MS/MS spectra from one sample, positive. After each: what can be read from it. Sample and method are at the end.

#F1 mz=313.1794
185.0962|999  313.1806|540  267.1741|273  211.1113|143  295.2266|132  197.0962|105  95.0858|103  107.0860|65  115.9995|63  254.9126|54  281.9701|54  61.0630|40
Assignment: Ion C20H25O3+, likely [M+H]+ of C20H24O3; structure open. Confidence 0.93. Retention time: 5.9 min.
Peak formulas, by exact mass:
  95.0858 C7H11+
  107.0860 C8H11+
  185.0962 C13H13O+
  197.0962 C14H13O+
  211.1113 C15H15O+
  267.1741 C19H23O+
  313.1806 C20H25O3+ precursor
Chance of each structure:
  15% C=C(C)c1ccc2c(c1)C(=O)CC1C(C)(C(=O)O)CCCC21C as [M+H]+ (in silico)
  3% 15-Hydroxy-7-oxodehydroabietic acid, CC(C)(O)c1ccc2c(c1)C(=O)CC1C(C)(C(=O)O)CCCC21C as [M+H-H2O]+
  82% other

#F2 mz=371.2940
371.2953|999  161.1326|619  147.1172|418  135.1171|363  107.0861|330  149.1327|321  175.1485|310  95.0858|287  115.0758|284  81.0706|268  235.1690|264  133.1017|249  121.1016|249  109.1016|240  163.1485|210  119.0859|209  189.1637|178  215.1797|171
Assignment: Composition C25H39O2+; not identified further. Confidence 1.00. Retention time: 5.9 min.
Peak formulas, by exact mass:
  81.0706 C6H9+
  95.0858 C7H11+
  107.0861 C8H11+
  109.1016 C8H13+
  115.0758 C6H11O2+
  119.0859 C9H11+
  121.1016 C9H13+
  133.1017 C10H13+
  135.1171 C10H15+
  147.1172 C11H15+
  149.1327 C11H17+
  161.1326 C12H17+
  163.1485 C12H19+
  175.1485 C13H19+
  189.1637 C14H21+
  215.1797 C16H23+
  235.1690 C15H23O2+
  371.2953 C25H39O2+ precursor

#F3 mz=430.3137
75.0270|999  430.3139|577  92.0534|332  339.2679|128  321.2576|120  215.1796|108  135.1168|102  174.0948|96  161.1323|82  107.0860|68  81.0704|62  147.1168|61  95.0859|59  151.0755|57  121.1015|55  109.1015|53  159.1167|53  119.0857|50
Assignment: Ion C27H44NOS+, likely [M+H-2H2O]+ of C27H47NO3S; structure open. Confidence 0.80. Retention time: 5.9 min.
Peak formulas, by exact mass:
  75.0270 C3H7S+
  81.0704 C6H9+
  92.0534 C3H10NS+
  95.0859 C7H11+
  107.0860 C8H11+
  109.1015 C8H13+
  119.0857 C9H11+
  121.1015 C9H13+
  135.1168 C10H15+
  147.1168 C11H15+
  159.1167 C12H15+
  161.1323 C12H17+
  174.0948 C8H16NOS+
  215.1796 C16H23+
  321.2576 C24H33+
  339.2679 C24H35O+
  430.3139 C27H44NOS+ precursor
Chance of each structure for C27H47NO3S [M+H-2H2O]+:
  24% CSCCNC(=O)CCC(C)C1CCC2C3C(O)CC4CC(O)CCC4(C)C3CCC12C
  11% CSCCNC(=O)CCC(C)C1CCC2C3CC(O)C4CC(O)CCC4(C)C3CCC12C (in silico)
  4% CSCCNC(=O)CCC(C)C1CCC2C3CCC4CC(O)CCC4(C)C3CC(O)C12C
  61% other

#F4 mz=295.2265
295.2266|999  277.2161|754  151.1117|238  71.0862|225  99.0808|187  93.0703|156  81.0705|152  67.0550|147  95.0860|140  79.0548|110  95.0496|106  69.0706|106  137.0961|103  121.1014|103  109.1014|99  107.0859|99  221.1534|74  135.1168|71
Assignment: Composition C18H31O3+; not identified further. Confidence 1.00. Retention time: 6.0 min.
Peak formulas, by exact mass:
  67.0550 C5H7+
  69.0706 C5H9+
  71.0862 C5H11+
  79.0548 C6H7+
  81.0705 C6H9+
  93.0703 C7H9+
  95.0496 C6H7O+
  95.0860 C7H11+
  99.0808 C6H11O+
  107.0859 C8H11+
  109.1014 C8H13+
  121.1014 C9H13+
  135.1168 C10H15+
  137.0961 C9H13O+
  151.1117 C10H15O+
  221.1534 C14H21O2+
  277.2161 C18H29O2+
  295.2266 C18H31O3+ precursor

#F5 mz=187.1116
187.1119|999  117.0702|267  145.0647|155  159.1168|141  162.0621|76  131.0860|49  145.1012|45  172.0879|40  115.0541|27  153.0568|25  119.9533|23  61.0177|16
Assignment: Composition C13H15O+; not identified further. Confidence 1.00. Retention time: 6.0 min.
Peak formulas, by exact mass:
  115.0541 C9H7+
  117.0702 C9H9+
  131.0860 C10H11+
  145.0647 C10H9O+
  145.1012 C11H13+
  159.1168 C12H15+
  172.0879 C12H12O+•
  187.1119 C13H15O+ precursor

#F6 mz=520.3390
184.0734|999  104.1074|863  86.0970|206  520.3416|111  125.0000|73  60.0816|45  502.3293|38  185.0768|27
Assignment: lysophosphatidylcholine; LPC 18:2; C26H50NO7P; [M+H]+. Double-bond position and branching are not determined. Retention time: 6.0 min.
Peak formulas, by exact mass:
  60.0816 C3H10N+
  86.0970 C5H12N+
  104.1074 C5H14NO+
  125.0000 C2H6O4P+
  184.0734 C5H15NO4P+
  520.3416 C26H51NO7P+ precursor

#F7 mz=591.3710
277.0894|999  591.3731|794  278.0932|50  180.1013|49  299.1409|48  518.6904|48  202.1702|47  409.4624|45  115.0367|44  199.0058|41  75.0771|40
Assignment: Not annotated. Retention time: 6.0 min.

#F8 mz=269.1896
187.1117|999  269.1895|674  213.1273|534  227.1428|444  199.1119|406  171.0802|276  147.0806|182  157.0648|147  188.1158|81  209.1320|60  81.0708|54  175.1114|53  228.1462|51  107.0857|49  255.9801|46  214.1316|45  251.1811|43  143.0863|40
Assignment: Composition C19H25O+; not identified further. Class: Prenol lipids. Confidence 1.00. Retention time: 6.0 min.
Peak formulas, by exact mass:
  81.0708 C6H9+
  107.0857 C8H11+
  147.0806 C10H11O+
  157.0648 C11H9O+
  171.0802 C12H11O+
  175.1114 C12H15O+
  187.1117 C13H15O+
  199.1119 C14H15O+
  209.1320 C16H17+
  213.1273 C15H17O+
  227.1428 C16H19O+
  269.1895 C19H25O+ precursor

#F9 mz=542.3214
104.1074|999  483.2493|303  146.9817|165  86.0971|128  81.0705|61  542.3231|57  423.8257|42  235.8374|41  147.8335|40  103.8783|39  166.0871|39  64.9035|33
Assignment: Ion C26H50NNaO7P+, likely [M+Na]+ of C26H50NO7P; structure open. Confidence 0.97. Retention time: 6.0 min.
Peak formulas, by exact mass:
  81.0705 C6H9+
  86.0971 C5H12N+
  104.1074 C5H14NO+
  146.9817 C2H5NaO4P+
  483.2493 C23H41NaO7P+
  542.3231 C26H50NNaO7P+ precursor

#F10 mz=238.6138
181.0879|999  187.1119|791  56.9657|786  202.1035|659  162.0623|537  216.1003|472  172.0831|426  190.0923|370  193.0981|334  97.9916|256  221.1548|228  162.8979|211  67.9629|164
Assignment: Not annotated. Retention time: 6.1 min.

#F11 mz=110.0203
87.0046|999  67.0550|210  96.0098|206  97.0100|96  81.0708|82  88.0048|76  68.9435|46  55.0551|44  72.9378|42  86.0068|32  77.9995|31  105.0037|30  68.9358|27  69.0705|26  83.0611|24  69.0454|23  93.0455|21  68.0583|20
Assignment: No annotation. Retention time: 6.1 min.

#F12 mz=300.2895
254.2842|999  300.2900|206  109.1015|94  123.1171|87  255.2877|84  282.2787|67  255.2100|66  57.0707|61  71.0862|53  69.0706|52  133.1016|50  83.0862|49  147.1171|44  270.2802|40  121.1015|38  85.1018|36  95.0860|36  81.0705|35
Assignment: Ion C18H38NO2+, likely [M+H]+ of C18H37NO2; structure open. Confidence 0.83. Retention time: 6.2 min.
Peak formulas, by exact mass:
  57.0707 C4H9+
  69.0706 C5H9+
  71.0862 C5H11+
  83.0862 C6H11+
  109.1015 C8H13+
  123.1171 C9H15+
  133.1016 C10H13+
  147.1171 C11H15+
  254.2842 C17H36N+
  270.2802 C17H36NO+
  300.2900 C18H38NO2+ precursor
Chance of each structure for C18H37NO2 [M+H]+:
  6% 2-aminooctadecanoic acid, CCCCCCCCCCCCCCCCC(N)C(=O)O
  5% 3-dehydro-sphinganine, CCCCCCCCCCCCCCCC(=O)C(N)CO
  89% other

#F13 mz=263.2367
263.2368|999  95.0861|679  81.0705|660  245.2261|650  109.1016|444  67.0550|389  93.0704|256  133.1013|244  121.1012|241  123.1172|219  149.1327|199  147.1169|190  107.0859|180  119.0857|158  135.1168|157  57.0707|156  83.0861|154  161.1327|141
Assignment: Composition C18H31O+; not identified further. Possibly formed in the source. Confidence 1.00. Retention time: 6.2 min.
Peak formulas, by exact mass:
  57.0707 C4H9+
  67.0550 C5H7+
  81.0705 C6H9+
  83.0861 C6H11+
  93.0704 C7H9+
  95.0861 C7H11+
  107.0859 C8H11+
  109.1016 C8H13+
  119.0857 C9H11+
  121.1012 C9H13+
  123.1172 C9H15+
  133.1013 C10H13+
  135.1168 C10H15+
  147.1169 C11H15+
  149.1327 C11H17+
  161.1327 C12H17+
  245.2261 C18H29+
  263.2368 C18H31O+ precursor

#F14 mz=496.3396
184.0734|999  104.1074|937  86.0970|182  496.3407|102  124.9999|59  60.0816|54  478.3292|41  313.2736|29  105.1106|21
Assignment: Fragments are those of a lysophosphatidylcholine. Mass fits LPC 16:0, C24H50NO7P, as [M+H]+. Branching and the place of the chain on the backbone are not determined. Retention time: 6.2 min.
Peak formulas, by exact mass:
  60.0816 C3H10N+
  86.0970 C5H12N+
  104.1074 C5H14NO+
  124.9999 C2H6O4P+
  184.0734 C5H15NO4P+
  478.3292 C24H49NO6P+
  496.3407 C24H51NO7P+ precursor

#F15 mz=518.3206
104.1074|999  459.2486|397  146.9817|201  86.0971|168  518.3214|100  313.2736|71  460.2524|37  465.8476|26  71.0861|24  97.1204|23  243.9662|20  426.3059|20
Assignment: [M+Na]+ of LPC 16:0, C24H50NO7P; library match, given at the level the spectrum supports. Branching and the place of the chain on the backbone are not determined. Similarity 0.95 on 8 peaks. Retention time: 6.2 min.
Peak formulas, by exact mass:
  71.0861 C5H11+
  86.0971 C5H12N+
  104.1074 C5H14NO+
  146.9817 C2H5NaO4P+
  313.2736 C19H37O3+
  459.2486 C21H41NaO7P+
  518.3214 C24H50NNaO7P+ precursor

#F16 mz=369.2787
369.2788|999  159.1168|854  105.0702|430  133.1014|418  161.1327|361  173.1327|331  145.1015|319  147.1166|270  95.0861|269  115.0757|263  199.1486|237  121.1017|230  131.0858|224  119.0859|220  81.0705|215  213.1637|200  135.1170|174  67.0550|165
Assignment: Composition C25H37O2+; not identified further. Confidence 1.00. Retention time: 6.2 min.
Peak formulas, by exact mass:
  67.0550 C5H7+
  81.0705 C6H9+
  95.0861 C7H11+
  105.0702 C8H9+
  115.0757 C6H11O2+
  119.0859 C9H11+
  121.1017 C9H13+
  131.0858 C10H11+
  133.1014 C10H13+
  135.1170 C10H15+
  145.1015 C11H13+
  147.1166 C11H15+
  159.1168 C12H15+
  161.1327 C12H17+
  173.1327 C13H17+
  199.1486 C15H19+
  213.1637 C16H21+
  369.2788 C25H37O2+ precursor

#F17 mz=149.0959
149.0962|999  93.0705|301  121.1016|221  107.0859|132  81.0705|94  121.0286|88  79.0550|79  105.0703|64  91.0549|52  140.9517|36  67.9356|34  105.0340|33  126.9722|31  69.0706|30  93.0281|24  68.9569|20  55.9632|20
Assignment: Composition C10H13O+; not identified further. Confidence 1.00. Retention time: 6.3 min.
Peak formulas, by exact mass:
  69.0706 C5H9+
  79.0550 C6H7+
  81.0705 C6H9+
  91.0549 C7H7+
  93.0705 C7H9+
  105.0340 C7H5O+
  105.0703 C8H9+
  107.0859 C8H11+
  121.1016 C9H13+
  149.0962 C10H13O+ precursor

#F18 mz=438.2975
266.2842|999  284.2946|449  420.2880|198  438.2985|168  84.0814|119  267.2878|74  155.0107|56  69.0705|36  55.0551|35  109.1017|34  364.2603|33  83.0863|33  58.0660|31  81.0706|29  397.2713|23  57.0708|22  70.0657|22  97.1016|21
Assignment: [M+H]+ of LPE O-16:1, C21H44NO6P; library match, given at the level the spectrum supports. The chain is known only by its carbons and double bonds. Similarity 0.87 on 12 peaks. Retention time: 6.4 min.
Peak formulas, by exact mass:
  81.0706 C6H9+
  83.0863 C6H11+
  84.0814 C5H10N+
  97.1016 C7H13+
  155.0107 C3H8O5P+
  266.2842 C18H36N+
  284.2946 C18H38NO+
  420.2880 C21H43NO5P+
  438.2985 C21H45NO6P+ precursor

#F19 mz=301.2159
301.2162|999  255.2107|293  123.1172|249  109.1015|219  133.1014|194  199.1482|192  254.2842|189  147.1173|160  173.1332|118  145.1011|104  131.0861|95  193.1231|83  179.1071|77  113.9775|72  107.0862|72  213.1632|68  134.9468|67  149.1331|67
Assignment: Composition C20H29O2+; not identified further. Confidence 1.00. Retention time: 6.4 min.
Peak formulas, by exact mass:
  107.0862 C8H11+
  109.1015 C8H13+
  123.1172 C9H15+
  131.0861 C10H11+
  133.1014 C10H13+
  145.1011 C11H13+
  147.1173 C11H15+
  149.1331 C11H17+
  173.1332 C13H17+
  179.1071 C11H15O2+
  193.1231 C12H17O2+
  199.1482 C15H19+
  255.2107 C19H27+
  301.2162 C20H29O2+ precursor

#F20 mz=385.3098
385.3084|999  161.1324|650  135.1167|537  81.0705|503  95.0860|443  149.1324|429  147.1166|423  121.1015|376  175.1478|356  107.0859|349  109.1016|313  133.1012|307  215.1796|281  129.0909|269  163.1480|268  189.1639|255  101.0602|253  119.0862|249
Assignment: Unknown. Retention time: 6.4 min.

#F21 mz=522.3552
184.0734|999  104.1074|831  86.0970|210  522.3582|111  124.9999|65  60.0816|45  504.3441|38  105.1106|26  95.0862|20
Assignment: Lipid: LPC 18:1 (C26H52NO7P, [M+H]+). Double-bond position and branching are not determined. Retention time: 6.4 min.
Peak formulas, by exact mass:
  60.0816 C3H10N+
  86.0970 C5H12N+
  104.1074 C5H14NO+
  124.9999 C2H6O4P+
  184.0734 C5H15NO4P+
  522.3582 C26H53NO7P+ precursor

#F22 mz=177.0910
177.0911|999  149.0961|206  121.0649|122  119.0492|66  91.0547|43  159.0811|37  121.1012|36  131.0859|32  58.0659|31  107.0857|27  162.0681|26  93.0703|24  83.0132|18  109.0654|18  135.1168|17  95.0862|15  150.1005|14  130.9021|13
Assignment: Composition C11H13O2+; not identified further. Confidence 1.00. Retention time: 6.5 min.
Peak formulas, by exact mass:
  83.0132 C4H3O2+
  91.0547 C7H7+
  93.0703 C7H9+
  95.0862 C7H11+
  107.0857 C8H11+
  109.0654 C7H9O+
  119.0492 C8H7O+
  121.0649 C8H9O+
  121.1012 C9H13+
  131.0859 C10H11+
  149.0961 C10H13O+
  159.0811 C11H11O+
  162.0681 C10H10O2+•
  177.0911 C11H13O2+ precursor

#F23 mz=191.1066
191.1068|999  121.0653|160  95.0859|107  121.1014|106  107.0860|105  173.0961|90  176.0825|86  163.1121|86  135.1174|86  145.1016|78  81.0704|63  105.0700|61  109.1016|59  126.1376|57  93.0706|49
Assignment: Composition C12H15O2+; not identified further. Confidence 1.00. Retention time: 6.5 min.
Peak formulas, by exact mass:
  81.0704 C6H9+
  93.0706 C7H9+
  95.0859 C7H11+
  105.0700 C8H9+
  107.0860 C8H11+
  109.1016 C8H13+
  121.0653 C8H9O+
  121.1014 C9H13+
  135.1174 C10H15+
  145.1016 C11H13+
  163.1121 C11H15O+
  173.0961 C12H13O+
  191.1068 C12H15O2+ precursor

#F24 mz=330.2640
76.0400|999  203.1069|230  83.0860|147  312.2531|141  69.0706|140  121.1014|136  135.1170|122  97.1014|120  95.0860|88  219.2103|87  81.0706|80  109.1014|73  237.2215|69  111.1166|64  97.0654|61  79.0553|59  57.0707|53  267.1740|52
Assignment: Level 3: C18H35NO4 | [M+H]+ | 3-hydroxyhexadecanoyl glycine or isomer | CCCCCCCCCCCCCC(O)CC(=O)NCC(=O)O Chain, branch and double-bond positions are not determined. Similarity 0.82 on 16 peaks. Retention time: 6.5 min.
Peak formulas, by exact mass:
  57.0707 C4H9+
  69.0706 C5H9+
  76.0400 C2H6NO2+
  79.0553 C6H7+
  81.0706 C6H9+
  83.0860 C6H11+
  95.0860 C7H11+
  97.0654 C6H9O+
  97.1014 C7H13+
  109.1014 C8H13+
  111.1166 C8H15+
  121.1014 C9H13+
  135.1170 C10H15+
  219.2103 C16H27+
  237.2215 C16H29O+
  312.2531 C18H34NO3+

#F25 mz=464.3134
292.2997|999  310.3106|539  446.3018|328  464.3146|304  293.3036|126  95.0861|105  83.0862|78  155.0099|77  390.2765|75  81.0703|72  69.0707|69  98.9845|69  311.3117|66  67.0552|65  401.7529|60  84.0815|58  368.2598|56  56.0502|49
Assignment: Ion C23H47NO6P+, likely [M+H]+ of C23H46NO6P; structure open. Confidence 0.97. Retention time: 6.5 min.
Peak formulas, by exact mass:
  56.0502 C3H6N+
  67.0552 C5H7+
  69.0707 C5H9+
  81.0703 C6H9+
  83.0862 C6H11+
  84.0815 C5H10N+
  95.0861 C7H11+
  98.9845 H4O4P+
  155.0099 C3H8O5P+
  292.2997 C20H38N+
  310.3106 C20H40NO+
  390.2765 C20H41NO4P+
  464.3146 C23H47NO6P+ precursor
Chance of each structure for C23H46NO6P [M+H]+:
  13% CCCCCC=CCC=CCCCCCCCCNCCOP(=O)(O)OCC(O)CO (in silico)
  87% other

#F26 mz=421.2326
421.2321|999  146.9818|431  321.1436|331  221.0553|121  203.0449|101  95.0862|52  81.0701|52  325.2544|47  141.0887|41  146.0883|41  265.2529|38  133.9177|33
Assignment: Ion C18H39NaO7P+, likely [M+Na]+ of C18H39O7P; structure open. Confidence 0.98. Retention time: 6.5 min.
Peak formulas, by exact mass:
  81.0701 C6H9+
  95.0862 C7H11+
  141.0887 C6H14NaO2+
  146.9818 C2H5NaO4P+
  203.0449 C6H13NaO4P+
  221.0553 C6H15NaO5P+
  321.1436 C12H27NaO6P+
  421.2321 C18H39NaO7P+ precursor
Chance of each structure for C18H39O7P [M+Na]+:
  17% Tri(butoxyethyl)phosphate, CCCCOCCOP(=O)(OCCOCCCC)OCCOCCCC
  83% other

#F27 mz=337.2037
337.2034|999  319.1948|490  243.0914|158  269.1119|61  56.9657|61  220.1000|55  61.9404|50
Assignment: Unknown. Retention time: 6.5 min.

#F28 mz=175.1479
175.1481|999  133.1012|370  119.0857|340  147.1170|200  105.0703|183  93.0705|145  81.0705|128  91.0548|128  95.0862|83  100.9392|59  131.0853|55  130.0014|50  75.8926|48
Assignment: Composition C13H19+; not identified further. Confidence 1.00. Retention time: 6.6 min.
Peak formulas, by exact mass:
  81.0705 C6H9+
  91.0548 C7H7+
  93.0705 C7H9+
  95.0862 C7H11+
  105.0703 C8H9+
  119.0857 C9H11+
  131.0853 C10H11+
  133.1012 C10H13+
  147.1170 C11H15+
  175.1481 C13H19+ precursor
Chance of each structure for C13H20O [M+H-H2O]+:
  12% 2,5,5-trimethyl-1,3,6,7-tetrahydronaphthalen-2-ol, CC1(O)CC=C2C(=CCCC2(C)C)C1
  3% CC1=CC2=CC(O)CC(C)(C)C2CC1 (in silico)
  85% other

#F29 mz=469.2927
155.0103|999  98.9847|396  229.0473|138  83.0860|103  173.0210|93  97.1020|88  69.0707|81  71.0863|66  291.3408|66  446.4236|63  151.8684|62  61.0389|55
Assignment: [M+H]+ of LPG O-16:1, C22H45O8P. Confidence 0.90. Retention time: 6.6 min.
Peak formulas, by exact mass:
  69.0707 C5H9+
  71.0863 C5H11+
  83.0860 C6H11+
  97.1020 C7H13+
  98.9847 H4O4P+
  155.0103 C3H8O5P+
  173.0210 C3H10O6P+
  229.0473 C6H14O7P+

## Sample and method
Sample origin: Rattus norvegicus
Acquired on: Q Exactive
Study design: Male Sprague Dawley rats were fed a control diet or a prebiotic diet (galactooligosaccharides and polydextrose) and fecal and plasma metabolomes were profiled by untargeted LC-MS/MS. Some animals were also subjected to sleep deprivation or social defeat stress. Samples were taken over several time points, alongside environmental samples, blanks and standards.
Material: feces
Strain: Sprague Dawley
Method: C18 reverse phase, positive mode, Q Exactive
Time: time point 2
Treatment: control diet
Extract: methanol-water methanol-water (1:1)
Latitude and longitude as deposited: 42.06 N, 87.67 W
Dataset: ONR Primary - Stool and Plasma
